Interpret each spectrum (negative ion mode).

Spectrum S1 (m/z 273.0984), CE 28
ABUNDANT: [59.0141 [C2H3O2-]; 87.0089 [C3H3O3-]; 213.0764 [C10H13O5- loss of C2H4O2]; 273.0978 [C12H17O7- (precursor)]]
LESS ABUNDANT: [57.0346 [C3H5O-]; 73.0287 [C3H5O2-]; 97.0661 [C6H9O-]; 99.0453 [C5H7O2-]; 113.0612 [C6H9O2-]; 169.0871 [C9H13O3-]; 185.0813 [C9H13O4- loss of C3H4O3]; 200.8426; 217.2262]
LOW ABUNDANCE: [89.0523; 99.8508; 120.9096; 143.0719 [C7H11O3-]]
Composition C12H17O7-; not identified further. RT 614 s.

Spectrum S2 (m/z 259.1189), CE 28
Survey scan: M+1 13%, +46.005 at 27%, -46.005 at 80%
ABUNDANT: [59.0140 [C2H3O2-]; 87.0089 [C3H3O3-]; 259.1187 [C12H19O6- (precursor)]]
LESS ABUNDANT: [57.0347 [C3H5O-]; 99.0454 [C5H7O2-]; 143.0717 [C7H11O3-]]
LOW ABUNDANCE: [63.9023; 73.0291 [C3H5O2-]; 111.0814 [C7H11O-]; 181.1644; 199.0982 [C10H15O4- loss of C2H4O2]; 225.9053]
Composition C12H19O6-; not identified further. RT 613 s.

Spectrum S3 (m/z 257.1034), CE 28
ABUNDANT: [59.0141 [C2H3O2-]; 87.0089 [C3H3O3-]; 195.1752; 257.1031 [C12H17O6- (precursor)]]
LESS ABUNDANT: [57.0347 [C3H5O-]; 70.9275; 111.0817 [C7H11O-]; 137.0609 [C8H9O2-]; 139.0766 [C8H11O2-]; 153.0925 [C9H13O2-]; 155.0717 [C8H11O3-]; 169.1222; 195.1033 [C11H15O3- loss of CH2O3]; 197.0822 [C10H13O4- loss of C2H4O2]; 217.2237; 220.7853; 239.0930 [C12H15O5- loss of H2O]; 239.1640]
Composition C12H17O6-; not identified further. RT 611 s.

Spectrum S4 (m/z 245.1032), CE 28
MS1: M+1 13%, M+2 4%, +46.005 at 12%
ABUNDANT: [87.0089 [C3H3O3-]; 245.1025 [C11H17O6- (precursor)]]
LESS ABUNDANT: [57.0345 [C3H5O-]; 59.0139 [C2H3O2-]; 143.0714 [C7H11O3-]; 180.9888; 183.1032 [C10H15O3- loss of CH2O3]; 185.0814 [C9H13O4- loss of C2H4O2]]
Composition C11H17O6-; not identified further. RT 603 s.

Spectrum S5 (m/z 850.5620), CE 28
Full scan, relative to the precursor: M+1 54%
ABUNDANT: [255.2334 [C16H31O2-]; 790.5427 [C45H77NO8P- loss of C2H4O2]]
LESS ABUNDANT: [59.0140 [C2H3O2-]; 283.2419; 300.9404; 300.9813; 327.2341 [C22H31O2-]; 791.5369; 835.4156]
LOW ABUNDANCE: [91.8752]
PC 16:0_22:6, C46H80NO8P, [M+HCOO]-; phosphatidylcholine by its class-specific fragments. RT 602 s.

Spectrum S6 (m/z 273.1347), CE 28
ABUNDANT: [59.0140 [C2H3O2-]; 87.0089 [C3H3O3-]; 273.1341 [C13H21O6- (precursor)]]
LESS ABUNDANT: [57.0349 [C3H5O-]; 97.0660 [C6H9O-]; 99.0448 [C5H7O2-]; 112.9861; 113.0606 [C6H9O2-]; 185.0819 [C9H13O4- loss of C4H8O2]; 213.0770 [C10H13O5- loss of C3H8O]; 217.2089; 255.1227]
LOW ABUNDANCE: [120.9131; 127.0409 [C6H7O3-]; 208.1210]
Composition C13H21O6-; not identified further. RT 608 s.

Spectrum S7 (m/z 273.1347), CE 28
ABUNDANT: [59.0140 [C2H3O2-]; 87.0088 [C3H3O3-]; 273.1346 [C13H21O6- (precursor)]]
LESS ABUNDANT: [97.0663 [C6H9O-]; 99.0454 [C5H7O2-]; 113.0609 [C6H9O2-]; 185.0827 [C9H13O4- loss of C4H8O2]; 213.0772 [C10H13O5- loss of C3H8O]]
LOW ABUNDANCE: [116.1461; 217.9791]
Composition C13H21O6-; not identified further. RT 617 s.

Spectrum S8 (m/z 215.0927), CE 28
ABUNDANT: [171.1028 [C9H15O3- loss of CO2]; 215.0925 [C10H15O5- (precursor)]]
LESS ABUNDANT: [57.0347 [C3H5O-]; 59.0140 [C2H3O2-]; 73.0288 [C3H5O2-]; 80.9650; 87.0089 [C3H3O3-]; 106.9814; 125.0975 [C8H13O- loss of C2H2O4]; 153.0922 [C9H13O2- loss of CH2O3]; 153.1287; 182.8595; 197.1181]
LOW ABUNDANCE: [83.0498 [C5H7O-]; 97.0655 [C6H9O-]; 111.0815 [C7H11O-]; 127.0773 [C7H11O2- loss of C3H4O3]; 196.9586]
Composition C10H15O5-; not identified further. RT 605 s.

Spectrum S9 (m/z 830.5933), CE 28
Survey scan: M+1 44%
ABUNDANT: [279.2339 [C18H31O2-]; 770.5733 [C43H81NO8P- loss of C2H4O2]]
LESS ABUNDANT: [78.9584 [O3P-]; 168.0430 [C4H11NO4P-]; 217.2142; 280.2341; 281.2498 [C18H33O2-]; 283.2640 [C18H35O2-]; 771.6304]
LOW ABUNDANCE: [120.9082; 300.9671; 793.2894; 830.5905 [C45H85NO10P- (precursor)]]
[M+HCOO]- of PC 18:0_18:2, C44H84NO8P (rule-based lipid annotation). RT 609 s.

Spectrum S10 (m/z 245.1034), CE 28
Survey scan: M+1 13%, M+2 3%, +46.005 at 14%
ABUNDANT: [59.0139 [C2H3O2-]; 87.0088 [C3H3O3-]; 245.1039 [C11H17O6- (precursor)]]
LESS ABUNDANT: [57.0349 [C3H5O-]; 180.9892; 183.1022 [C10H15O3- loss of CH2O3]; 185.0831 [C9H13O4- loss of C2H4O2]; 201.1132 [C10H17O4- loss of CO2]]
Composition C11H17O6-; not identified further. RT 614 s.

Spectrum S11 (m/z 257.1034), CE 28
ABUNDANT: [57.0347 [C3H5O-]; 59.0140 [C2H3O2-]; 87.0088 [C3H3O3-]; 153.0915 [C9H13O2-]; 239.1658; 257.1027 [C12H17O6- (precursor)]]
LESS ABUNDANT: [73.0286; 77.8773; 99.0454 [C5H7O2-]; 137.0611 [C8H9O2-]; 185.0810; 195.1024 [C11H15O3- loss of CH2O3]; 195.1753; 197.0829 [C10H13O4- loss of C2H4O2]; 217.9768; 239.0933 [C12H15O5- loss of H2O]]
Composition C12H17O6-; not identified further. RT 600 s.

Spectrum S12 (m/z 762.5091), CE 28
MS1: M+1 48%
ABUNDANT: [255.2332 [C16H31O2-]; 327.2333 [C22H31O2-]; 762.5092 [C43H73NO8P- (precursor)]]
LESS ABUNDANT: [283.2427 [C21H31-]]
LOW ABUNDANCE: [59.0142 [C2H3O2-]; 78.9586 [O3P-]; 140.0121 [C2H7NO4P-]; 152.9424; 196.0378 [C5H11NO5P-]; 242.2507; 255.2035; 300.9526; 351.7176; 374.8383; 738.8880]
Lipid: PE 16:0_22:6 (C43H74NO8P, [M-H]-). Double-bond positions are not determined. RT 613 s.

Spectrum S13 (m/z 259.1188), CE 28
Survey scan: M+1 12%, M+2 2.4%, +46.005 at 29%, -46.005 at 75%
ABUNDANT: [59.0142 [C2H3O2-]; 87.0091 [C3H3O3-]; 259.1189 [C12H19O6- (precursor)]]
LESS ABUNDANT: [57.0347 [C3H5O-]; 59.0781; 73.0288 [C3H5O2-]; 99.0454 [C5H7O2-]; 143.0725 [C7H11O3-]; 201.0778 [C9H13O5- loss of C3H6O]]
LOW ABUNDANCE: [97.0667 [C6H9O-]; 129.9161; 223.8422; 225.7735]
Composition C12H19O6-; not identified further. RT 605 s.

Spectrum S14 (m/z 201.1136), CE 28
ABUNDANT: [87.0090 [C3H3O3-]; 139.1132 [C9H15O- loss of CH2O3]; 201.1123 [C10H17O4- (precursor)]]
LESS ABUNDANT: [59.0141 [C2H3O2-]; 99.0457 [C5H7O2-]; 113.0613 [C6H9O2- loss of C4H8O2]; 157.0875 [C8H13O3- loss of C2H4O]; 164.8367; 183.1019]
LOW ABUNDANCE: [57.0350 [C3H5O-]; 139.0772 [C8H11O2- loss of C2H6O2]; 146.1651; 178.8522]
Composition C10H17O4-; not identified further. RT 600 s.

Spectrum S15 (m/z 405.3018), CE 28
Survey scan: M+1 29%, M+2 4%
ABUNDANT: [255.2333 [C16H31O2-]]
LESS ABUNDANT: [125.0611 [C7H9O2-]; 149.0611 [C9H9O2-]]
LOW ABUNDANCE: [51.9777; 59.0142 [C2H3O2-]; 110.0812; 167.0722; 204.2112; 256.2375; 300.9716; 345.2800 [C23H37O2- loss of C2H4O2]; 347.2602; 405.3021 [C25H41O4- (precursor)]]
Composition C25H41O4-; not identified further. RT 603 s.

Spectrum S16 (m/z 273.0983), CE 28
ABUNDANT: [59.0139 [C2H3O2-]; 87.0089 [C3H3O3-]]
LESS ABUNDANT: [53.0051; 57.0347 [C3H5O-]; 97.0662 [C6H9O-]; 185.0809; 195.0332; 213.0769 [C10H13O5- loss of C2H4O2]; 217.2211; 273.0975 [C12H17O7- (precursor)]]
LOW ABUNDANCE: [113.8724; 167.1435; 213.1497; 243.0422]
Composition C12H17O7-; not identified further. RT 604 s.

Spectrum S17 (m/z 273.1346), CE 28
ABUNDANT: [59.0140 [C2H3O2-]; 87.0089 [C3H3O3-]; 273.1336 [C13H21O6- (precursor)]]
LESS ABUNDANT: [57.0346 [C3H5O-]; 97.0654 [C6H9O-]; 99.0454 [C5H7O2-]; 112.9042; 160.9680; 170.1566; 185.0814 [C9H13O4- loss of C4H8O2]; 213.0760]
Composition C13H21O6-; not identified further. RT 599 s.

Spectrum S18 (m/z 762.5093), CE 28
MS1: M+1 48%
ABUNDANT: [255.2327 [C16H31O2-]; 327.2338 [C22H31O2-]; 762.5105 [C43H73NO8P- (precursor)]]
LESS ABUNDANT: [59.0140 [C2H3O2-]; 73.0289 [C3H5O2-]; 140.0119 [C2H7NO4P-]; 160.9700; 217.2229; 283.2430 [C21H31-]; 318.0804]
Lipid: PE 16:0_22:6 (C43H74NO8P, [M-H]-). RT 596 s.

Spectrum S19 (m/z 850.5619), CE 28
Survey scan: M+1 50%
ABUNDANT: [255.2337 [C16H31O2-]; 790.5383 [C45H77NO8P- loss of C2H4O2]]
LESS ABUNDANT: [217.2177 [C13H29O2-]; 283.2439 [C21H31-]; 327.2329 [C22H31O2-]; 791.5347]
LOW ABUNDANCE: [62.0481; 74.9885; 211.2085; 480.3083]
phosphatidylcholine; PC 16:0_22:6; C46H80NO8P; [M+HCOO]-. RT 613 s.

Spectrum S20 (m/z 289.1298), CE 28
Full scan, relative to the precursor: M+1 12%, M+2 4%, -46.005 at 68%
ABUNDANT: [59.0143 [C2H3O2-]; 87.0089 [C3H3O3-]; 185.0821 [C9H13O4-]; 289.1288 [C13H21O7- (precursor)]]
LESS ABUNDANT: [97.0664 [C6H9O-]; 99.0455 [C5H7O2-]]
Ion formula probably C13H21O7-. RT 612 s.

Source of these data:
Species: Mus musculus
MS platform: Thermo Q Exactive HF hybrid Orbitrap
Preparation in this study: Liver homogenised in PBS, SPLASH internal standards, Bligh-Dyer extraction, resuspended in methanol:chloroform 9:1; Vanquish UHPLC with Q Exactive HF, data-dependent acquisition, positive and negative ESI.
Medium: standard chow diet
Material: liver
Project: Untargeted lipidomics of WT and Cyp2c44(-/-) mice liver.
